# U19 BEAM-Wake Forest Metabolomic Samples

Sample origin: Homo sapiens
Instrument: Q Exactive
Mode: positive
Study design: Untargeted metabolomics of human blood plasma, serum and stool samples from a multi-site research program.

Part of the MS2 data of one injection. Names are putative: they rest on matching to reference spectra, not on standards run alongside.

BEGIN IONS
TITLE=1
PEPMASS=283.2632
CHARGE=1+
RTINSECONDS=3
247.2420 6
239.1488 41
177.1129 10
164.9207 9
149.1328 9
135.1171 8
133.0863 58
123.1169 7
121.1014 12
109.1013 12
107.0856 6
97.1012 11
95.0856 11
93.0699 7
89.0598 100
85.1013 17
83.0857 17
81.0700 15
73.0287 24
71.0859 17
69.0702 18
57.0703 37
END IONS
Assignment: The ion is C18H35O2+. (p = 1.00).
Peak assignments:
m/z 247.2420 C18H31+
m/z 149.1328 C11H17+
m/z 135.1171 C10H15+
m/z 123.1169 C9H15+
m/z 121.1014 C9H13+
m/z 109.1013 C8H13+
m/z 107.0856 C8H11+
m/z 97.1012 C7H13+
m/z 95.0856 C7H11+
m/z 93.0699 C7H9+
m/z 85.1013 C6H13+
m/z 83.0857 C6H11+
m/z 81.0700 C6H9+
m/z 73.0287 C3H5O2+
m/z 71.0859 C5H11+
m/z 69.0702 C5H9+
m/z 57.0703 C4H9+

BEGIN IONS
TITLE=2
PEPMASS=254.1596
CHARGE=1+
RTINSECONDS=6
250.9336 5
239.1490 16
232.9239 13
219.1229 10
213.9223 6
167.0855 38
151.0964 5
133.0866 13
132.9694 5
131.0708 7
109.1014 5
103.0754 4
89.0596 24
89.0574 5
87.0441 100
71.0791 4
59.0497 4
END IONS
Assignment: Likely formula C10H20O6 ([M+NH4]+, ion C10H24NO6+). (p = 0.97).
Possible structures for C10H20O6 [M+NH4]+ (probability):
O=CCOCCOCCOCCOCCO, p=30%
1,4,7,10,13-pentaoxacyclopentadecan-2-ol, OC1COCCOCCOCCOCCO1, p=7%
methyl 3-[2-[2-(2-hydroxyethoxy)ethoxy]ethoxy]propanoate, COC(=O)CCOCCOCCOCCO, p=3%
none of these, p=60%
Peak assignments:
m/z 219.1229 C10H19O5+
m/z 151.0964 C6H15O4+
m/z 133.0866 C6H13O3+
m/z 131.0708 C6H11O3+
m/z 109.1014 C8H13+
m/z 103.0754 C5H11O2+
m/z 89.0596 C4H9O2+
m/z 87.0441 C4H7O2+
m/z 59.0497 C3H7O+

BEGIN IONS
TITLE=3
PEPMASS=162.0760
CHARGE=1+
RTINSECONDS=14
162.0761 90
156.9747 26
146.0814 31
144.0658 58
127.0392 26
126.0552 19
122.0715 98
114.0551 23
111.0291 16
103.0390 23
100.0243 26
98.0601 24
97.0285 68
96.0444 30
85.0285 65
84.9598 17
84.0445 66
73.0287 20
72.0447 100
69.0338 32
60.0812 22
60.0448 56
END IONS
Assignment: The ion is C6H12NO4+. (p = 1.00).
Peak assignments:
m/z 162.0761 C6H12NO4+ precursor
m/z 144.0658 C6H10NO3+
m/z 127.0392 C6H7O3+
m/z 126.0552 C6H8NO2+
m/z 114.0551 C5H8NO2+
m/z 103.0390 C4H7O3+
m/z 98.0601 C5H8NO+
m/z 97.0285 C5H5O2+
m/z 96.0444 C5H6NO+
m/z 85.0285 C4H5O2+
m/z 84.0445 C4H6NO+
m/z 73.0287 C3H5O2+
m/z 72.0447 C3H6NO+
m/z 69.0338 C4H5O+
m/z 60.0812 C3H10N+
m/z 60.0448 C2H6NO+

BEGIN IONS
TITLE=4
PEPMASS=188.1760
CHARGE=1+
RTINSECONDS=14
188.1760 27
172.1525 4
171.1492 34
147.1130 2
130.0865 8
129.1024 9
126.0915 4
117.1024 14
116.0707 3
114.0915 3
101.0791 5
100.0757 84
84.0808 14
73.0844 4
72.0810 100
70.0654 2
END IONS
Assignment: [M+H]+ of N1-Acetylspermidine (C9H21N3O); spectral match. CC(=O)NCCCNCCCCN. Compound class: Organic acids and derivatives / Carboximidic acids and derivatives.
Peak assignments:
m/z 188.1760 C9H22N3O+ precursor
m/z 171.1492 C9H19N2O+
m/z 129.1024 C6H13N2O+ (*CNCCCNC(C)=O)
m/z 117.1024 C5H13N2O+ (*NCCCNC(C)=O)
m/z 114.0915 C6H12NO+
m/z 100.0757 C5H10NO+ (*CCCNC(C)=O)
m/z 84.0808 C5H10N+
m/z 72.0810 C4H10N+ (*CCCCN)
m/z 70.0654 C4H8N+

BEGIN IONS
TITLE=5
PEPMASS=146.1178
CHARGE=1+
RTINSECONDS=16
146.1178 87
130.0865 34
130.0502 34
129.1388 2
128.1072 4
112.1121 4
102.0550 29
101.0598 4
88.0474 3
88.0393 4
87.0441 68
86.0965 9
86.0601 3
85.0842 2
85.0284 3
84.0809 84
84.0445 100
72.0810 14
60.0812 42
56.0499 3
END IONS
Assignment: The ion is C7H16NO2+. (p = 1.00).
Peak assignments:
m/z 146.1178 C7H16NO2+ precursor
m/z 130.0865 C6H12NO2+
m/z 102.0550 C4H8NO2+
m/z 101.0598 C5H9O2+
m/z 88.0393 C3H6NO2+
m/z 87.0441 C4H7O2+
m/z 86.0965 C5H12N+
m/z 84.0809 C5H10N+
m/z 84.0445 C4H6NO+
m/z 72.0810 C4H10N+
m/z 60.0812 C3H10N+

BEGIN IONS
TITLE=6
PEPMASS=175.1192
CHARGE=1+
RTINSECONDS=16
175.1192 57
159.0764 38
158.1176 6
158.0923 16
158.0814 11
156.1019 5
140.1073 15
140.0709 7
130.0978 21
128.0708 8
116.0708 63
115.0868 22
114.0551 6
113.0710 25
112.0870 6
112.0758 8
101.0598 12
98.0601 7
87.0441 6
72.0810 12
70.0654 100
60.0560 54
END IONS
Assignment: C6H14N4O2, [M+H]+: Arginine or an isomer (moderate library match). N=C(N)NCCCC(N)C(=O)O. (Carboxylic acids and derivatives).
Peak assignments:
m/z 175.1192 C6H15N4O2+ precursor
m/z 158.0923 C6H12N3O2+
m/z 130.0978 C5H12N3O+
m/z 116.0708 C5H10NO2+
m/z 115.0868 C5H11N2O+
m/z 113.0710 C5H9N2O+
m/z 112.0870 C5H10N3+
m/z 98.0601 C5H8NO+
m/z 72.0810 C4H10N+
m/z 70.0654 C4H8N+

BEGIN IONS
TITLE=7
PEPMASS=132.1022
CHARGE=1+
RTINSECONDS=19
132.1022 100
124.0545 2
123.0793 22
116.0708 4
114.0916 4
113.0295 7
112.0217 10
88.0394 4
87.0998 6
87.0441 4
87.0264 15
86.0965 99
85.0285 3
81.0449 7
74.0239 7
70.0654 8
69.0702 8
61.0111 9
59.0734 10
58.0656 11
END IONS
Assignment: Likely formula C6H13NO2 ([M+H]+, ion C6H14NO2+). Class: Carboxylic acids and derivatives. (p = 0.96).
Possible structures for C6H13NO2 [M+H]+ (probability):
Leucine, CC(C)CC(N)C(=O)O, p=28%
Isoleucine, CCC(C)C(N)C(=O)O, p=13%
Norleucine, CCCCC(N)C(=O)O, p=3%
none of these, p=56%
Peak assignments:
m/z 132.1022 C6H14NO2+ precursor
m/z 116.0708 C5H10NO2+
m/z 88.0394 C3H6NO2+
m/z 87.0441 C4H7O2+
m/z 86.0965 C5H12N+
m/z 74.0239 C2H4NO2+
m/z 70.0654 C4H8N+
m/z 69.0702 C5H9+
m/z 58.0656 C3H8N+

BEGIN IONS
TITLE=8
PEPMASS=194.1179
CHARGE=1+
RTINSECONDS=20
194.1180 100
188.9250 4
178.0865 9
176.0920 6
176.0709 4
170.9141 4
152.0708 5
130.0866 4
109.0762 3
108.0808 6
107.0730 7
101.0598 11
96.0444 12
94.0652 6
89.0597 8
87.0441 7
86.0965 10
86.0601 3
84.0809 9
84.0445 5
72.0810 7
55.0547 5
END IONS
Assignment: The ion is C11H16NO2+. (p = 0.93).
Peak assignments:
m/z 194.1180 C11H16NO2+ precursor
m/z 178.0865 C10H12NO2+
m/z 152.0708 C8H10NO2+
m/z 130.0866 C6H12NO2+
m/z 108.0808 C7H10N+
m/z 107.0730 C7H9N+•
m/z 101.0598 C5H9O2+
m/z 96.0444 C5H6NO+
m/z 94.0652 C6H8N+
m/z 87.0441 C4H7O2+
m/z 86.0965 C5H12N+
m/z 86.0601 C4H8NO+
m/z 84.0809 C5H10N+
m/z 84.0445 C4H6NO+
m/z 72.0810 C4H10N+
m/z 55.0547 C4H7+

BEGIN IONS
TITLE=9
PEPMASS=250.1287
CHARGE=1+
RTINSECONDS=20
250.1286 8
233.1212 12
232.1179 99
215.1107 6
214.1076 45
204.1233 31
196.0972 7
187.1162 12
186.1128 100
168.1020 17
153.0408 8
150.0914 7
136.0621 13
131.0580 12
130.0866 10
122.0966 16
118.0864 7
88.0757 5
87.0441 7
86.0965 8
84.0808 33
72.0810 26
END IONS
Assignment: Likely formula C10H19NO6 ([M+H]+, ion C10H20NO6+). Class: Carboxylic acids and derivatives. (p = 0.99).
Possible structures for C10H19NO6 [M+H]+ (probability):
CC(C)C(NCC1(O)OCC(O)C1O)C(=O)O (in silico), p=14%
CC(C)C(NCC(=O)C(O)C(O)CO)C(=O)O, p=13%
O=C(O)CCCCNCC1(O)OCC(O)C1O, p=4%
none of these, p=69%
Peak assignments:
m/z 250.1286 C10H20NO6+ precursor
m/z 232.1179 C10H18NO5+
m/z 214.1076 C10H16NO4+
m/z 204.1233 C9H18NO4+
m/z 196.0972 C10H14NO3+
m/z 186.1128 C9H16NO3+
m/z 168.1020 C9H14NO2+
m/z 150.0914 C9H12NO+
m/z 130.0866 C6H12NO2+
m/z 122.0966 C8H12N+
m/z 118.0864 C5H12NO2+
m/z 88.0757 C4H10NO+
m/z 87.0441 C4H7O2+
m/z 86.0965 C5H12N+
m/z 84.0808 C5H10N+
m/z 72.0810 C4H10N+

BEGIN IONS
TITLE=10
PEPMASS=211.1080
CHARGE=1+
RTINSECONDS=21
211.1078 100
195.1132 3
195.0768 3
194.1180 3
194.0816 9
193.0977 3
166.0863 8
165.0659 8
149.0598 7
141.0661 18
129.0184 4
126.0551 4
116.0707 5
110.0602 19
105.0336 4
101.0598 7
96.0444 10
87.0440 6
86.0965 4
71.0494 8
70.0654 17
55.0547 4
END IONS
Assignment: The ion is C10H15N2O3+. (p = 0.93).
Peak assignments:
m/z 211.1078 C10H15N2O3+ precursor
m/z 195.0768 C9H11N2O3+
m/z 194.0816 C10H12NO3+
m/z 193.0977 C10H13N2O2+
m/z 166.0863 C9H12NO2+
m/z 165.0659 C8H9N2O2+
m/z 149.0598 C9H9O2+
m/z 141.0661 C6H9N2O2+
m/z 126.0551 C6H8NO2+
m/z 116.0707 C5H10NO2+
m/z 110.0602 C6H8NO+
m/z 105.0336 C7H5O+
m/z 101.0598 C5H9O2+
m/z 96.0444 C5H6NO+
m/z 87.0440 C4H7O2+
m/z 86.0965 C5H12N+
m/z 71.0494 C4H7O+
m/z 70.0654 C4H8N+
m/z 55.0547 C4H7+

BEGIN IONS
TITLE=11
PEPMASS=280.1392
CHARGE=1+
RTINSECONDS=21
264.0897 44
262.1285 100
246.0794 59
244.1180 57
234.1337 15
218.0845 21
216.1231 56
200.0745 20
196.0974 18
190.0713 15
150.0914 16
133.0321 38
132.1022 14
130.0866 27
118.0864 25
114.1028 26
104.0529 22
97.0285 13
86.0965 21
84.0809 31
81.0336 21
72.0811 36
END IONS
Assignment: Likely formula C11H21NO7 ([M+H]+, ion C11H22NO7+). Class: Carboxylic acids and derivatives. (p = 0.97).
Possible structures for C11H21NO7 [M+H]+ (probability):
N-(1-Deoxy-1-fructosyl)valine, CC(C)C(NCC1(O)OC(CO)C(O)C1O)C(=O)O, p=11%
CC(C)C(NCC(=O)C(O)C(O)C(O)CO)C(=O)O, p=8%
N-(1-deoxy-fructopyranos-1-yl)-valine betaine, CC(C)C(NCC1(O)OCC(O)C(O)C1O)C(=O)O, p=5%
none of these, p=76%
Peak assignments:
m/z 262.1285 C11H20NO6+
m/z 244.1180 C11H18NO5+
m/z 234.1337 C10H20NO5+
m/z 216.1231 C10H18NO4+
m/z 196.0974 C10H14NO3+
m/z 190.0713 C7H12NO5+
m/z 150.0914 C9H12NO+
m/z 132.1022 C6H14NO2+
m/z 130.0866 C6H12NO2+
m/z 118.0864 C5H12NO2+
m/z 97.0285 C5H5O2+
m/z 86.0965 C5H12N+
m/z 84.0809 C5H10N+
m/z 81.0336 C5H5O+
m/z 72.0811 C4H10N+

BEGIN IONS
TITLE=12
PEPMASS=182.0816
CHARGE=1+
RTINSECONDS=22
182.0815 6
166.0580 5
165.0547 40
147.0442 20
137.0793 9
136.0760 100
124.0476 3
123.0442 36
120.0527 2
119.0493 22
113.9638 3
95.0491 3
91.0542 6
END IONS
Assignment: [M+H]+, C9H11NO3, NC(Cc1ccc(O)cc1)C(=O)O, Tyrosine [level 2]. Class: Organic acids and derivatives > Carboxylic acids and derivatives.
Peak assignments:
m/z 182.0815 C9H12NO3+ precursor
m/z 165.0547 C9H9O3+
m/z 147.0442 C9H7O2+
m/z 136.0760 C8H10NO+
m/z 123.0442 C7H7O2+
m/z 119.0493 C8H7O+
m/z 95.0491 C6H7O+
m/z 91.0542 C7H7+

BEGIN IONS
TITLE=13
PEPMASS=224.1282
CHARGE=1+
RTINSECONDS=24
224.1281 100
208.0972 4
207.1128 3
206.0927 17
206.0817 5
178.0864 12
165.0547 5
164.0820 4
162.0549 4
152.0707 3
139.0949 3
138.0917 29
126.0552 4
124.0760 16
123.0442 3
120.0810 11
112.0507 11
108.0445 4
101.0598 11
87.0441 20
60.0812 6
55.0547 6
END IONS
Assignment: The ion is C12H18NO3+. (p = 0.99).
Peak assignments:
m/z 224.1281 C12H18NO3+ precursor
m/z 178.0864 C10H12NO2+
m/z 165.0547 C9H9O3+
m/z 162.0549 C9H8NO2+
m/z 152.0707 C8H10NO2+
m/z 138.0917 C8H12NO+
m/z 126.0552 C6H8NO2+
m/z 124.0760 C7H10NO+
m/z 123.0442 C7H7O2+
m/z 120.0810 C8H10N+
m/z 108.0445 C6H6NO+
m/z 101.0598 C5H9O2+
m/z 87.0441 C4H7O2+
m/z 60.0812 C3H10N+
m/z 55.0547 C4H7+

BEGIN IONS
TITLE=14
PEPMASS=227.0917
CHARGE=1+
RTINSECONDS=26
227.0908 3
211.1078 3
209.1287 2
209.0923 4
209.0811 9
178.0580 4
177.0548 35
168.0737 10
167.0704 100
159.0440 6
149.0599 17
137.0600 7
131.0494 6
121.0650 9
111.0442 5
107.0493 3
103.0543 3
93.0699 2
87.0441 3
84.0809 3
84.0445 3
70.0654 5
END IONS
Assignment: Likely formula C11H14O5 ([M+H]+, ion C11H15O5+). (p = 0.96).
Peak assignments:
m/z 227.0908 C11H15O5+ precursor
m/z 209.0811 C11H13O4+
m/z 177.0548 C10H9O3+
m/z 167.0704 C9H11O3+
m/z 159.0440 C10H7O2+
m/z 149.0599 C9H9O2+
m/z 137.0600 C8H9O2+
m/z 131.0494 C9H7O+
m/z 121.0650 C8H9O+
m/z 111.0442 C6H7O2+

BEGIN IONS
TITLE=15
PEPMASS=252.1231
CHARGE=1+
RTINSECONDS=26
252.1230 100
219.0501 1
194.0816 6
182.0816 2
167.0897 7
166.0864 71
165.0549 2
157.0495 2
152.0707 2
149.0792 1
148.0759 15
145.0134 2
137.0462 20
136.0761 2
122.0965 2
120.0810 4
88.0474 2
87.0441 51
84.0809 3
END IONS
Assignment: The ion is C13H18NO4+. (p = 0.99).
Peak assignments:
m/z 252.1230 C13H18NO4+ precursor
m/z 194.0816 C10H12NO3+
m/z 166.0864 C9H12NO2+
m/z 148.0759 C9H10NO+
m/z 120.0810 C8H10N+
m/z 87.0441 C4H7O2+
m/z 84.0809 C5H10N+

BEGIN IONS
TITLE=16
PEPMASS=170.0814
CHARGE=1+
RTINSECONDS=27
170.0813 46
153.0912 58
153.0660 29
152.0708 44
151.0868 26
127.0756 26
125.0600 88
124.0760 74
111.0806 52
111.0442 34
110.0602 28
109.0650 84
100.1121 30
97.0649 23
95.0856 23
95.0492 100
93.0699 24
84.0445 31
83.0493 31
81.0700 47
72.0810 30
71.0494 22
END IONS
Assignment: The ion is C8H12NO3+. (p = 0.99).
Peak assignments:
m/z 170.0813 C8H12NO3+ precursor
m/z 152.0708 C8H10NO2+
m/z 127.0756 C7H11O2+
m/z 125.0600 C7H9O2+
m/z 124.0760 C7H10NO+
m/z 111.0806 C7H11O+
m/z 111.0442 C6H7O2+
m/z 110.0602 C6H8NO+
m/z 109.0650 C7H9O+
m/z 97.0649 C6H9O+
m/z 95.0856 C7H11+
m/z 95.0492 C6H7O+
m/z 93.0699 C7H9+
m/z 84.0445 C4H6NO+
m/z 83.0493 C5H7O+
m/z 81.0700 C6H9+
m/z 72.0810 C4H10N+
m/z 71.0494 C4H7O+

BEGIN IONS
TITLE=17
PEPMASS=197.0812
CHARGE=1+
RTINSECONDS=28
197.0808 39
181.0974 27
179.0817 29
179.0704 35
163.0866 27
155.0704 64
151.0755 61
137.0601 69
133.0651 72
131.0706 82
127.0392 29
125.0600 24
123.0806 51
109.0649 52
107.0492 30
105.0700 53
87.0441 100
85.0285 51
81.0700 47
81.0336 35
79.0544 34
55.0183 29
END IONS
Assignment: Precursor ion composition C10H13O4+; no structure assigned.
Peak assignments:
m/z 197.0808 C10H13O4+ precursor
m/z 179.0704 C10H11O3+
m/z 155.0704 C8H11O3+
m/z 151.0755 C9H11O2+
m/z 137.0601 C8H9O2+
m/z 133.0651 C9H9O+
m/z 131.0706 C6H11O3+
m/z 127.0392 C6H7O3+
m/z 125.0600 C7H9O2+
m/z 123.0806 C8H11O+
m/z 109.0649 C7H9O+
m/z 107.0492 C7H7O+
m/z 105.0700 C8H9+
m/z 87.0441 C4H7O2+
m/z 85.0285 C4H5O2+
m/z 81.0700 C6H9+
m/z 81.0336 C5H5O+
m/z 79.0544 C6H7+
m/z 55.0183 C3H3O+

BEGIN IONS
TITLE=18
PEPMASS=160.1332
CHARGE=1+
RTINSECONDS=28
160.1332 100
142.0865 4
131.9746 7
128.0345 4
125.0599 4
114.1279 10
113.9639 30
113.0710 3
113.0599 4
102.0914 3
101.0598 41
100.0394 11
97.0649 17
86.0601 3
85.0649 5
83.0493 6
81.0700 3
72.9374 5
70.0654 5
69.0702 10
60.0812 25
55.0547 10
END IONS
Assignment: The ion is C8H18NO2+. (p = 0.99).
Peak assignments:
m/z 160.1332 C8H18NO2+ precursor
m/z 114.1279 C7H16N+
m/z 102.0914 C5H12NO+
m/z 101.0598 C5H9O2+
m/z 97.0649 C6H9O+
m/z 86.0601 C4H8NO+
m/z 85.0649 C5H9O+
m/z 83.0493 C5H7O+
m/z 81.0700 C6H9+
m/z 70.0654 C4H8N+
m/z 69.0702 C5H9+
m/z 60.0812 C3H10N+
m/z 55.0547 C4H7+

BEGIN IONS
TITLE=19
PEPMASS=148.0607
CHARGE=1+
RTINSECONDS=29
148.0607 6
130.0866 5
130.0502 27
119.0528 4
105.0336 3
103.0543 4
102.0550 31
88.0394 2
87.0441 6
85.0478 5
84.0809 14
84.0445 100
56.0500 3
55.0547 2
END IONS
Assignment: C5H9NO4, seen as [M+H]+. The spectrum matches glutamic acid, NC(CCC(=O)O)C(=O)O (MSI level 2). (Organic acids and derivatives > Carboxylic acids and derivatives).
Peak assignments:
m/z 148.0607 C5H10NO4+ precursor
m/z 130.0502 C5H8NO3+
m/z 102.0550 C4H8NO2+
m/z 84.0445 C4H6NO+
m/z 56.0500 C3H6N+

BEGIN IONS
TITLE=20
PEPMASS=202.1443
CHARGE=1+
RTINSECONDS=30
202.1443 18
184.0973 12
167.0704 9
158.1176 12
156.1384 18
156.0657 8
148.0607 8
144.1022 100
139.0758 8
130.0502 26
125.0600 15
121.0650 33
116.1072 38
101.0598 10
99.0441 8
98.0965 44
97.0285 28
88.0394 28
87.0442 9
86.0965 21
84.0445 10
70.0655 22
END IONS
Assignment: Likely formula C10H19NO3 ([M+H]+, ion C10H20NO3+). Class: Carboxylic acids and derivatives. (p = 0.94).
Possible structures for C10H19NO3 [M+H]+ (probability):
CCC(C)C(NCCC(C)=O)C(=O)O (in silico), p=5%
CC(=O)CC(C)NC(C(=O)O)C(C)C, p=5%
CC(=O)CCNC(CC(C)C)C(=O)O (in silico), p=4%
none of these, p=86%
Peak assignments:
m/z 202.1443 C10H20NO3+ precursor
m/z 158.1176 C8H16NO2+
m/z 156.1384 C9H18NO+
m/z 144.1022 C7H14NO2+
m/z 139.0758 C8H11O2+
m/z 130.0502 C5H8NO3+
m/z 125.0600 C7H9O2+
m/z 121.0650 C8H9O+
m/z 116.1072 C6H14NO+
m/z 101.0598 C5H9O2+
m/z 99.0441 C5H7O2+
m/z 98.0965 C6H12N+
m/z 97.0285 C5H5O2+
m/z 88.0394 C3H6NO2+
m/z 87.0442 C4H7O2+
m/z 86.0965 C5H12N+
m/z 84.0445 C4H6NO+
m/z 70.0655 C4H8N+

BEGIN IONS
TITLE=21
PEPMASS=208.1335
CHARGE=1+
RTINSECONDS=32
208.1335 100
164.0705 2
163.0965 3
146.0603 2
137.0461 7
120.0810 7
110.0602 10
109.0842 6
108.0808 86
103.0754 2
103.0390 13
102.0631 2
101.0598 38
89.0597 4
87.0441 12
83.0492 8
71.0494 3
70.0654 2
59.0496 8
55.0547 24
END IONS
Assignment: The ion is C12H18NO2+. (p = 1.00).
Peak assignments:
m/z 208.1335 C12H18NO2+ precursor
m/z 120.0810 C8H10N+
m/z 110.0602 C6H8NO+
m/z 108.0808 C7H10N+
m/z 101.0598 C5H9O2+
m/z 87.0441 C4H7O2+
m/z 83.0492 C5H7O+
m/z 59.0496 C3H7O+
m/z 55.0547 C4H7+

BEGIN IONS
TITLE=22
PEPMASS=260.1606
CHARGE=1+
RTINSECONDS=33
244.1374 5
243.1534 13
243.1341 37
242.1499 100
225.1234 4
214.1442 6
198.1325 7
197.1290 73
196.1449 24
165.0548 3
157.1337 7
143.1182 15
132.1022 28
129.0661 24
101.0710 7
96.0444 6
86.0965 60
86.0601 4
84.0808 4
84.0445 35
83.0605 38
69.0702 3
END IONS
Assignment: Likely formula C11H21N3O4 ([M+H]+, ion C11H22N3O4+). Class: Carboxylic acids and derivatives. (p = 1.00).
Possible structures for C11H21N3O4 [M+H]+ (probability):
Gln-Ile, CCC(C)C(NC(=O)C(N)CCC(N)=O)C(=O)O, p=10%
Gln-Leu, CC(C)CC(NC(=O)C(N)CCC(N)=O)C(=O)O, p=6%
none of these, p=84%
Peak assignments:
m/z 243.1341 C11H19N2O4+
m/z 242.1499 C11H20N3O3+
m/z 197.1290 C10H17N2O2+
m/z 196.1449 C10H18N3O+
m/z 157.1337 C8H17N2O+
m/z 143.1182 C7H15N2O+
m/z 132.1022 C6H14NO2+
m/z 129.0661 C5H9N2O2+
m/z 101.0710 C4H9N2O+
m/z 96.0444 C5H6NO+
m/z 86.0965 C5H12N+
m/z 86.0601 C4H8NO+
m/z 84.0445 C4H6NO+
m/z 83.0605 C4H7N2+

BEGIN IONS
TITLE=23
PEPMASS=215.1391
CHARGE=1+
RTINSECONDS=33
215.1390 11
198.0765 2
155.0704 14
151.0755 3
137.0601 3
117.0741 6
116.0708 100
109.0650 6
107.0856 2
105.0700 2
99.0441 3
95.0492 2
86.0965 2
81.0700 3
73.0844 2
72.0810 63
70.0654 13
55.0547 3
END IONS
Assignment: [M+H]+ of C10H18N2O3. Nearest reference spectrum Valylproline, CC(C)C(N)C(=O)N1CCCC1C(=O)O; the fit is partial, so an isomer is as likely. Class: Organic acids and derivatives / Carboxylic acids and derivatives.
Peak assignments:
m/z 215.1390 C10H19N2O3+ precursor
m/z 116.0708 C5H10NO2+
m/z 86.0965 C5H12N+
m/z 72.0810 C4H10N+
m/z 70.0654 C4H8N+
m/z 55.0547 C4H7+

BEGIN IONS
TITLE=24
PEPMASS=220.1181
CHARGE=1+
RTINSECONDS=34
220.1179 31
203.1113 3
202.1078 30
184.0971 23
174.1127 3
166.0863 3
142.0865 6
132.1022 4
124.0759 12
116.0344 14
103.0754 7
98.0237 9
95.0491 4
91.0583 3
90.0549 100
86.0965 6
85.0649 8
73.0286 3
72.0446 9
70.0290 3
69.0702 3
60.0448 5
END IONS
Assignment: Level 2: pantothenic acid | C9H17NO5 | [M+H]+ | CC(C)(CO)C(O)C(=O)NCCC(=O)O. (Organic oxygen compounds / Organooxygen compounds).
Peak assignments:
m/z 220.1179 C9H18NO5+ precursor
m/z 202.1078 C9H16NO4+
m/z 184.0971 C9H14NO3+
m/z 174.1127 C8H16NO3+
m/z 166.0863 C9H12NO2+
m/z 142.0865 C7H12NO2+
m/z 124.0759 C7H10NO+
m/z 116.0344 C4H6NO3+ (*C(=O)NCCC(=O)O)
m/z 103.0754 C5H11O2+ (*C(O)C(C)(C)CO)
m/z 98.0237 C4H4NO2+
m/z 95.0491 C6H7O+
m/z 90.0549 C3H8NO2+
m/z 86.0965 C5H12N+
m/z 85.0649 C5H9O+
m/z 73.0286 C3H5O2+
m/z 72.0446 C3H6NO+
m/z 70.0290 C3H4NO+
m/z 69.0702 C5H9+

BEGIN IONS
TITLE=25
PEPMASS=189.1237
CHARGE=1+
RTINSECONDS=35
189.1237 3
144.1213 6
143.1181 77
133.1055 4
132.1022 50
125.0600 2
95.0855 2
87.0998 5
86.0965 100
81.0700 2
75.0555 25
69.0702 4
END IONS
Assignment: Likely formula C8H16N2O3 ([M+H]+, ion C8H17N2O3+). Class: Carboxylic acids and derivatives. (p = 0.96).
Possible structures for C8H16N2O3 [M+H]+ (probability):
Gly-Ile, CCC(C)C(NC(=O)CN)C(=O)O, p=15%
Gly-Leu, CC(C)CC(NC(=O)CN)C(=O)O, p=12%
none of these, p=73%
Peak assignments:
m/z 189.1237 C8H17N2O3+ precursor
m/z 143.1181 C7H15N2O+
m/z 132.1022 C6H14NO2+
m/z 86.0965 C5H12N+
m/z 75.0555 C2H7N2O+
m/z 69.0702 C5H9+
